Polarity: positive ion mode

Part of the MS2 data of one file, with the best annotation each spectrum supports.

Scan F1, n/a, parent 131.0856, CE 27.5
strong (>30%): 91.0547 [C7H7+ (C3H4 lost)] 131.0856 [precursor]
medium (5-30%): 103.0547 [C8H7+ (C2H4 lost)] 115.0545 [C9H7+ (CH4 lost)] 116.0624 [C9H8+•] 129.0700
weak (<5%): 92.0580 113.0794 128.0621
Call: The ion is C10H11+. Class: Benzene and substituted derivatives. Estimated probability 1.00.

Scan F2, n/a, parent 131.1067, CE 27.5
strong (>30%): 57.0707 [C4H9+ (C3H6O2 lost)] 85.0653 [C5H9O+ (C2H6O lost)]
medium (5-30%): 91.0547 103.0546 113.0963 [C7H13O+ (H2O lost)]
weak (<5%): 57.0343 58.0740 95.0859 113.0793
Call: C7H15O2+; most likely C7H14O2 as [M+H]+. No structure assigned. Estimated probability 0.91.
Ranked candidates for C7H14O2 [M+H]+: Hexyl formate, CCCCCCOC=O: 9%; 4-ethoxy-3-methylbut-2-en-1-ol, CCOCC(C)=CCO: 4%; 2-ethoxy-2-methylbutanal, CCOC(C)(C=O)CC: 3%; 4-hydroxy-3,3-dimethylpentan-2-one, CC(=O)C(C)(C)C(C)O (in silico): 3%; none of these: 81%

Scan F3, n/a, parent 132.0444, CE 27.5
strong (>30%): 104.0498 [C7H6N+ (CO lost)] 132.0444
medium (5-30%): 95.0496
weak (<5%): 53.0394 77.0392 [C6H5+ (C2HNO lost)] 105.0341 105.0451 105.0531
Call: The ion is C8H6NO+. Estimated probability 1.00.

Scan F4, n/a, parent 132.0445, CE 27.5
strong (>30%): 104.0498 [C7H6N+ (CO lost)] 132.0444 [precursor]
medium (5-30%): 95.0496
weak (<5%): 53.0394 57.0344 72.9378 77.0391 90.9038 96.0450 105.0344 105.0450 105.0702
Call: The ion is C8H6NO+. Estimated probability 1.00.

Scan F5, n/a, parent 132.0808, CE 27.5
strong (>30%): 117.0575 [C8H7N+•] 132.0807 [precursor]
medium (5-30%): 105.0702 [C8H9+ (HCN lost)] 115.0544 [C9H7+ (NH3 lost)] 130.0652
weak (<5%): 57.0342 69.0706 72.9378 79.0549 [C6H7+ (C3H3N lost)] 90.9035 91.0547 [C7H7+ (C2H3N lost)] 103.0546 104.0497 [C7H6N+ (C2H4 lost)] 118.0607
Call: The ion is C9H10N+. Class: Indoles and derivatives. Estimated probability 1.00.

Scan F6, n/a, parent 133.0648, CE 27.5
strong (>30%): 105.0702 [C8H9+ (CO lost)] 133.0649 [precursor]
medium (5-30%): 79.0549 [C6H7+ (C3H2O lost)] 91.0548 [C7H7+ (C2H2O lost)] 95.0496 [C6H7O+ (C3H2 lost)] 103.0546 [C8H7+ (CH2O lost)] 105.0339 [C7H5O+ (C2H4 lost)]
weak (<5%): 55.0187 [C3H3O+ (C6H6 lost)] 77.0392 105.0452 106.0736 115.0544 117.0701 118.0786
Call: The ion is C9H9O+. Estimated probability 1.00.

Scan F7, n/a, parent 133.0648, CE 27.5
strong (>30%): 105.0702 [C8H9+ (CO lost)] 133.0649 [precursor]
medium (5-30%): 79.0549 [C6H7+ (C3H2O lost)] 91.0548 [C7H7+ (C2H2O lost)] 95.0496 [C6H7O+ (C3H2 lost)] 103.0546 [C8H7+ (CH2O lost)] 105.0339 [C7H5O+ (C2H4 lost)]
weak (<5%): 55.0187 [C3H3O+ (C6H6 lost)] 77.0392 105.0452 106.0736 115.0544 117.0701 118.0786
Call: The ion is C9H9O+. Estimated probability 1.00.

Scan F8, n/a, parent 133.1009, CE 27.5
strong (>30%): 91.0547 [C7H7+ (C3H6 lost)]
medium (5-30%): 104.0624 [C8H8+•] 105.0703 [C8H9+ (C2H4 lost)] 133.1013 [precursor]
weak (<5%): 92.0579 92.9008 103.0549 106.0655
Call: The ion is C10H13+. Estimated probability 0.99.

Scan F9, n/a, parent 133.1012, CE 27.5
strong (>30%): 105.0702 [C8H9+ (C2H4 lost)] 133.1012 [precursor]
medium (5-30%): 79.0549 [C6H7+ (C4H6 lost)] 91.0547 [C7H7+ (C3H6 lost)] 93.0702 [C7H9+ (C3H4 lost)] 115.0546 117.0701 [C9H9+ (CH4 lost)] 118.0782 131.0855
weak (<5%): 69.0934 95.0496 103.0547 [C8H7+ (C2H6 lost)] 116.0619
Call: The ion is C10H13+. Class: Benzene and substituted derivatives. Estimated probability 1.00.

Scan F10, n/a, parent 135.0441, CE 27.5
strong (>30%): 89.0391 [C7H5+ (CH2O2 lost)] 117.0337 [C8H5O+ (H2O lost)] 135.0441 [precursor]
medium (5-30%): 79.0549 [C6H7+ (C2O2 lost)] 91.0548 [C7H7+ (CO2 lost)] 93.0703 95.0496 107.0495 [C7H7O+ (CO lost)] 107.0857
weak (<5%): 53.0393 63.0236 [C5H3+ (C3H4O2 lost)] 77.0392 90.0422 105.0451 105.0703
Call: The ion is C8H7O2+. Estimated probability 1.00.

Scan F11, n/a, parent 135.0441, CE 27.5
strong (>30%): 89.0391 [C7H5+ (CH2O2 lost)] 117.0337 [C8H5O+ (H2O lost)] 135.0441 [precursor]
medium (5-30%): 63.0237 [C5H3+ (C3H4O2 lost)] 79.0549 [C6H7+ (C2O2 lost)] 95.0495 107.0495 [C7H7O+ (CO lost)]
weak (<5%): 53.0394 77.0392 91.0547 105.0450 109.0111
Call: The ion is C8H7O2+. Estimated probability 1.00.

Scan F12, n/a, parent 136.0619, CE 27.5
strong (>30%): 136.0617 [precursor]
medium (5-30%): 119.0354 [C5H3N4+ (NH3 lost)]
weak (<5%): 91.0547 92.0247 [C4H2N3+ (CH4N2 lost)] 94.0405 [C4H4N3+ (CH2N2 lost)] 109.0511 [C4H5N4+ (HCN lost)] 131.0188
Call: The ion is C5H6N5+. Estimated probability 1.00.

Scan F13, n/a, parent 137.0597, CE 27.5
strong (>30%): 91.0547 [C7H7+ (CH2O2 lost)] 137.0592 [precursor]
medium (5-30%): 65.0393 [C5H5+ (C3H4O2 lost)] 81.0704 [C6H9+ (C2O2 lost)] 94.0416 119.0493 [C8H7O+ (H2O lost)] 122.0362
weak (<5%): 67.0551 79.0549 92.0578 95.0608 95.0860 96.0448 109.0649 [C7H9O+ (CO lost)] 109.0763 110.0601
Call: C8H9O2+; most likely C8H8O2 as [M+H]+. No structure assigned. Estimated probability 0.80.
Ranked candidates for C8H8O2 [M+H]+: 3,4-Dihydroxystyrene, C=Cc1ccc(O)c(O)c1: 16%; 2-hydroxy-3-methylcyclohepta-2,4,6-trien-1-one, Cc1ccccc(=O)c1O: 4%; 2'-Hydroxyacetophenone, CC(=O)c1ccccc1O: 3%; Phenylacetic acid, O=C(O)Cc1ccccc1: 3%; none of these: 74%

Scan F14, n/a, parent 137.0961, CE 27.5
strong (>30%): 67.0550 [C5H7+ (C4H6O lost)] 81.0705 [C6H9+ (C3H4O lost)] 91.0548 [C7H7+ (C2H6O lost)] 94.0418 [C6H6O+•] 95.0860 [C7H11+ (C2H2O lost)] 109.1015 [C8H13+ (CO lost)] 122.0364 122.0728 [C8H10O+•] 137.0960 [precursor]
medium (5-30%): 55.0551 [C4H7+ (C5H6O lost)] 79.0549 [C6H7+ (C3H6O lost)] 81.0341 [C5H5O+ (C4H8 lost)] 93.0705 [C7H9+ (C2H4O lost)] 95.0498 [C6H7O+ (C3H6 lost)] 107.0495 [C7H7O+ (C2H6 lost)] 109.0651 [C7H9O+ (C2H4 lost)] 119.0857 [C9H11+ (H2O lost)] 121.0651 [C8H9O+ (CH4 lost)]
Call: C9H13O+; most likely C9H12O as [M+H]+. No structure assigned. Estimated probability 0.97.
Ranked candidates for C9H12O [M+H]+: Mesitol, Cc1cc(C)c(O)c(C)c1: 40%; 2,4,4-trimethylcyclohexa-2,5-dien-1-one, CC1=CC(C)(C)C=CC1=O: 20%; 2,3,6-Trimethylphenol, Cc1ccc(C)c(O)c1C: 6%; 3,4,5-trimethylphenol, Cc1cc(O)cc(C)c1C: 5%; 2,3,5-trimethylphenol, Cc1cc(C)c(C)c(O)c1: 4%; none of these: 25%

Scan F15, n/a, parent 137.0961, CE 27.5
strong (>30%): 67.0550 [C5H7+ (C4H6O lost)] 94.0418 [C6H6O+•] 95.0860 [C7H11+ (C2H2O lost)] 122.0364 137.0959 [precursor]
medium (5-30%): 55.0551 [C4H7+ (C5H6O lost)] 66.0472 79.0549 [C6H7+ (C3H6O lost)] 81.0705 [C6H9+ (C3H4O lost)] 91.0547 [C7H7+ (C2H6O lost)] 93.0704 [C7H9+ (C2H4O lost)] 95.0494 [C6H7O+ (C3H6 lost)] 107.0489 [C7H7O+ (C2H6 lost)] 109.1015 [C8H13+ (CO lost)] 121.0882 122.0729 [C8H10O+•]
weak (<5%): 81.0338 [C5H5O+ (C4H8 lost)] 119.0489
Call: C9H13O+; most likely C9H12O as [M+H]+. No structure assigned. Estimated probability 0.93.
Ranked candidates for C9H12O [M+H]+: Mesitol, Cc1cc(C)c(O)c(C)c1: 40%; 2,4,4-trimethylcyclohexa-2,5-dien-1-one, CC1=CC(C)(C)C=CC1=O: 20%; 2,3,6-Trimethylphenol, Cc1ccc(C)c(O)c1C: 6%; 3,4,5-trimethylphenol, Cc1cc(O)cc(C)c1C: 5%; 2,3,5-trimethylphenol, Cc1cc(C)c(C)c(O)c1: 4%; none of these: 25%

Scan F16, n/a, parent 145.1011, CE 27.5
strong (>30%): 91.0547 [C7H7+ (C4H6 lost)] 105.0702 [C8H9+ (C3H4 lost)] 117.0701 [C9H9+ (C2H4 lost)] 130.0778 [C10H10+•] 145.1011 [precursor]
medium (5-30%): 62.9298 115.0543 [C9H7+ (C2H6 lost)] 116.0624 121.9662 128.0621 129.0698 [C10H9+ (CH4 lost)] 143.0855
weak (<5%): 67.0549 [C5H7+ (C6H6 lost)] 79.0549 [C6H7+ (C5H6 lost)] 103.0545 [C8H7+ (C3H6 lost)] 106.0737 118.0738
Call: The ion is C11H13+. Estimated probability 1.00.

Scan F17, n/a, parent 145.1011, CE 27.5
strong (>30%): 91.0547 [C7H7+ (C4H6 lost)] 105.0702 [C8H9+ (C3H4 lost)] 117.0701 [C9H9+ (C2H4 lost)] 130.0778 [C10H10+•] 145.1011 [precursor]
medium (5-30%): 62.9299 115.0544 [C9H7+ (C2H6 lost)] 116.0623 121.9664 128.0621 129.0700 [C10H9+ (CH4 lost)] 143.0855
weak (<5%): 67.0549 79.0548 103.0547 106.0734 118.0734
Call: The ion is C11H13+. Estimated probability 0.99.

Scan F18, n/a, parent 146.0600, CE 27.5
strong (>30%): 72.0815 91.0548 [C7H7+ (C2HNO lost)] 118.0654 [C8H8N+ (CO lost)] 146.0600 [precursor]
medium (5-30%): 84.0450 84.0814 112.1123 117.0575 128.0495 [C9H6N+ (H2O lost)]
weak (<5%): 56.0503 57.0342 58.0659 82.0658 104.9078 119.0494 [C8H7O+ (HCN lost)] 119.0688 130.0498
Call: The ion is C9H8NO+. Estimated probability 1.00.

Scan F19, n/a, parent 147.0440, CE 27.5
strong (>30%): 91.0547 [C7H7+ (C2O2 lost)] 119.0493 [C8H7O+ (CO lost)]
medium (5-30%): 65.0393 [C5H5+ (C4H2O2 lost)] 105.0701 119.0857 147.0439 [precursor]
weak (<5%): 92.0581
Call: The ion is C9H7O2+. Estimated probability 1.00.

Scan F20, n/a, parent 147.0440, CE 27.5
strong (>30%): 91.0547 [C7H7+ (C2O2 lost)] 119.0493 [C8H7O+ (CO lost)] 147.0440 [precursor]
medium (5-30%): 65.0394 [C5H5+ (C4H2O2 lost)]
weak (<5%): 84.0450 120.0526
Call: The ion is C9H7O2+. Estimated probability 1.00.

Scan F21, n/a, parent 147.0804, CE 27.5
strong (>30%): 91.0547 [C7H7+ (C3H4O lost)] 107.0495 [C7H7O+ (C3H4 lost)] 119.0857 [C9H11+ (CO lost)] 123.9644 147.0804 [precursor]
medium (5-30%): 64.9280 132.0571 [C9H8O+•]
weak (<5%): 79.0547 [C6H7+ (C4H4O lost)] 84.0450 95.0501 105.0702 [C8H9+ (C2H2O lost)] 117.0701 [C9H9+ (CH2O lost)] 119.0494 [C8H7O+ (C2H4 lost)] 128.0620 129.0702 [C10H9+ (H2O lost)] 131.0496 [C9H7O+ (CH4 lost)] 141.8138 145.0647
Call: The ion is C10H11O+. Estimated probability 1.00.

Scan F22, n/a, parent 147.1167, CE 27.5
strong (>30%): 105.0702 [C8H9+ (C3H6 lost)] 119.0857 [C9H11+ (C2H4 lost)] 147.1167 [precursor]
medium (5-30%): 55.0550 [C4H7+ (C7H8 lost)] 64.9280 79.0550 [C6H7+ (C5H8 lost)] 91.0547 [C7H7+ (C4H8 lost)] 117.0702 [C9H9+ (C2H6 lost)] 123.9645 145.1009
weak (<5%): 67.0548 81.0704 93.0703 103.0545 106.0734 107.0859 120.0894 132.0936
Call: The ion is C11H15+. Estimated probability 1.00.

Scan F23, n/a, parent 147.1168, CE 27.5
strong (>30%): 105.0702 [C8H9+ (C3H6 lost)] 119.0857 [C9H11+ (C2H4 lost)] 147.1167 [precursor]
medium (5-30%): 55.0551 [C4H7+ (C7H8 lost)] 79.0548 [C6H7+ (C5H8 lost)] 91.0547 [C7H7+ (C4H8 lost)] 117.0702 [C9H9+ (C2H6 lost)] 123.9645 145.1011
weak (<5%): 64.9280 69.0706 81.0705 93.0704 103.0545 106.0735 107.0859 120.0893 132.0930
Call: The ion is C11H15+. Estimated probability 1.00.

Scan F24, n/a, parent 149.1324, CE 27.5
strong (>30%): 65.0394 [C5H5+ (C6H12 lost)] 81.0705 [C6H9+ (C5H8 lost)] 91.0547 [C7H7+ (C4H10 lost)] 93.0704 [C7H9+ (C4H8 lost)] 107.0859 [C8H11+ (C3H6 lost)] 121.0285 149.1324 [precursor]
medium (5-30%): 55.0551 [C4H7+ (C7H10 lost)] 67.0550 [C5H7+ (C6H10 lost)] 69.0706 [C5H9+ (C6H8 lost)] 79.0548 [C6H7+ (C5H10 lost)] 93.0338 95.0496 95.0859 [C7H11+ (C4H6 lost)] 105.0704 [C8H9+ (C3H8 lost)] 111.0442 121.0398 121.1012 [C9H13+ (C2H4 lost)]
Call: The ion is C11H17+. Estimated probability 1.00.

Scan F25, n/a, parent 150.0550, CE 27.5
strong (>30%): 104.0498 [C7H6N+ (CH2O2 lost)] 132.0444 [C8H6NO+ (H2O lost)] 150.0549 [precursor]
weak (<5%): 94.0656 [C6H8N+ (C2O2 lost)] 122.0602 133.0476
Call: C8H8NO2+; most likely C8H7NO2 as [M+H]+. No structure assigned. Estimated probability 0.92.
Ranked candidates for C8H7NO2 [M+H]+: 5,6-Dihydroxyindole, Oc1cc2cc[nH]c2cc1O: 33%; 3H-indole-2,3-diol, OC1=Nc2ccccc2C1O: 4%; none of these: 63%

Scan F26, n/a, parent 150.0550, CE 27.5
strong (>30%): 104.0498 [C7H6N+ (CH2O2 lost)] 132.0444 [C8H6NO+ (H2O lost)] 150.0549 [precursor]
weak (<5%): 133.0478
Call: C8H8NO2+; most likely C8H7NO2 as [M+H]+. No structure assigned. Estimated probability 0.92.
Ranked candidates for C8H7NO2 [M+H]+: 5,6-Dihydroxyindole, Oc1cc2cc[nH]c2cc1O: 33%; 3H-indole-2,3-diol, OC1=Nc2ccccc2C1O: 4%; none of these: 63%

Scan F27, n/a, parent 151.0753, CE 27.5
strong (>30%): 123.0806 [C8H11O+ (CO lost)]
medium (5-30%): 67.0550 [C5H7+ (C4H4O2 lost)] 79.0549 [C6H7+ (C3H4O2 lost)] 81.0705 [C6H9+ (C3H2O2 lost)] 91.0547 [C7H7+ (C2H4O2 lost)] 95.0496 [C6H7O+ (C3H4O lost)] 95.0860 [C7H11+ (C2O2 lost)] 105.0702 [C8H9+ (CH2O2 lost)] 107.0494 [C7H7O+ (C2H4O lost)] 108.0573 [C7H8O+•] 123.0443 [C7H7O2+ (C2H4 lost)] 133.0284 151.0753 [precursor]
weak (<5%): 65.0394 93.0704 [C7H9+ (C2H2O2 lost)] 108.0209 122.0728 123.1167
Call: The ion is C9H11O2+. Estimated probability 1.00.
Ranked candidates for C9H12O3 [M+H-H2O]+: 4-(cyclopenten-1-yl)-4-oxobutanoic acid, O=C(O)CCC(=O)C1=CCCC1: 12%; 3-(4-oxocyclohex-2-en-1-yl)propanoic acid, O=C(O)CCC1C=CC(=O)CC1: 8%; none of these: 80%

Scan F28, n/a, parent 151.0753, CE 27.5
strong (>30%): 123.0806 [C8H11O+ (CO lost)]
medium (5-30%): 67.0550 [C5H7+ (C4H4O2 lost)] 79.0549 [C6H7+ (C3H4O2 lost)] 81.0705 [C6H9+ (C3H2O2 lost)] 91.0547 [C7H7+ (C2H4O2 lost)] 95.0496 [C6H7O+ (C3H4O lost)] 95.0860 [C7H11+ (C2O2 lost)] 105.0702 [C8H9+ (CH2O2 lost)] 107.0494 [C7H7O+ (C2H4O lost)] 108.0573 [C7H8O+•] 123.0443 [C7H7O2+ (C2H4 lost)] 133.0284 151.0753 [precursor]
weak (<5%): 65.0394 93.0704 [C7H9+ (C2H2O2 lost)] 108.0209 122.0728 123.1167
Call: The ion is C9H11O2+. Estimated probability 1.00.
Ranked candidates for C9H12O3 [M+H-H2O]+: 4-(cyclopenten-1-yl)-4-oxobutanoic acid, O=C(O)CCC(=O)C1=CCCC1: 12%; 3-(4-oxocyclohex-2-en-1-yl)propanoic acid, O=C(O)CCC1C=CC(=O)CC1: 8%; none of these: 80%

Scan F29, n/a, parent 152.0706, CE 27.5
strong (>30%): 55.0187 [C3H3O+ (C5H7NO lost)] 65.0394 [C5H5+ (C3H5NO2 lost)] 92.0500 [C6H6N+ (C2H4O2 lost)] 109.0526 [C6H7NO+•] 120.0446 [C7H6NO+ (CH4O lost)] 122.0602 [C7H8NO+ (CH2O lost)] 124.0759 [C7H10NO+ (CO lost)] 152.0705 [precursor]
medium (5-30%): 79.0548 [C6H7+ (C2H3NO2 lost)] 80.0502 [C5H6N+ (C3H4O2 lost)] 94.0656 [C6H8N+ (C2H2O2 lost)] 98.0606 [C5H8NO+ (C3H2O lost)] 108.0446 [C6H6NO+ (C2H4O lost)] 110.0603 [C6H8NO+ (C2H2O lost)] 111.0443 [C6H7O2+ (C2H3N lost)] 125.0598 [C7H9O2+ (HCN lost)] 134.0602 [C8H8NO+ (H2O lost)] 137.0470 [C7H7NO2+•]
Call: The ion is C8H10NO2+. Estimated probability 0.99.
